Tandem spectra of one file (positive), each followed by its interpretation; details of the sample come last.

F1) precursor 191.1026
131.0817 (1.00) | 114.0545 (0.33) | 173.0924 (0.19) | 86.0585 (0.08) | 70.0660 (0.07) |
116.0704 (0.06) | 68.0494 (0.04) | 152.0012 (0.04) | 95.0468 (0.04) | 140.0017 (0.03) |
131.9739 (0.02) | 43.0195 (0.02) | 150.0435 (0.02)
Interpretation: C7H15N2O4+; most likely C7H14N2O4 as [M+H]+. No structure assigned. Confidence 0.97. RT = 118 s.
Ranked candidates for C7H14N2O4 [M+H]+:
CC(=O)N(O)CCCC(N)C(=O)O (46%)
none of these (54%)
Annotated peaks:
68.0494 C4H6N+
70.0660 C4H8N+
114.0545 C5H8NO2+ loss of C2H7NO2
116.0704 C5H10NO2+ loss of C2H5NO2
131.0817 C5H11N2O2+ loss of C2H4O2
173.0924 C7H13N2O3+ loss of H2O

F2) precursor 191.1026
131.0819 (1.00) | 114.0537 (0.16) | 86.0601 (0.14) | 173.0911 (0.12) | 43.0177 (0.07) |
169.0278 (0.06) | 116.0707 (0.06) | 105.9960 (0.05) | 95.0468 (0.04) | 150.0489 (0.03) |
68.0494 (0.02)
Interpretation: Ion formula C7H15N2O4+; adduct and structure open. Confidence 1.00. RT = 121 s.
Annotated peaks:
43.0177 C2H3O+
86.0601 C4H8NO+
114.0537 C5H8NO2+ loss of C2H7NO2
116.0707 C5H10NO2+ loss of C2H5NO2
131.0819 C5H11N2O2+ loss of C2H4O2
173.0911 C7H13N2O3+ loss of H2O

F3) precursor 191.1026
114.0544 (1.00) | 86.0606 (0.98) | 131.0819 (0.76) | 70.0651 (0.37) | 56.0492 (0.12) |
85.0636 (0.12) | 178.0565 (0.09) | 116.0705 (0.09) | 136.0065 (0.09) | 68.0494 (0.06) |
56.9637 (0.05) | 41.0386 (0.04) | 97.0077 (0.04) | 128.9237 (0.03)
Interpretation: C7H15N2O4+; most likely C7H14N2O4 as [M+H]+. No structure assigned. Confidence 0.98. RT = 121 s.
Ranked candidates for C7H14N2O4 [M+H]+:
CC(=O)N(O)CCCC(N)C(=O)O (49%)
none of these (51%)
Annotated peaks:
41.0386 C3H5+
56.0492 C3H6N+
68.0494 C4H6N+
70.0651 C4H8N+
85.0636 C5H9O+
86.0606 C4H8NO+
114.0544 C5H8NO2+ loss of C2H7NO2
116.0705 C5H10NO2+ loss of C2H5NO2
131.0819 C5H11N2O2+ loss of C2H4O2

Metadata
Sample origin: Penicillium atrosanguineum
MS platform: 6545 Q-TOF LC/MS
Preparation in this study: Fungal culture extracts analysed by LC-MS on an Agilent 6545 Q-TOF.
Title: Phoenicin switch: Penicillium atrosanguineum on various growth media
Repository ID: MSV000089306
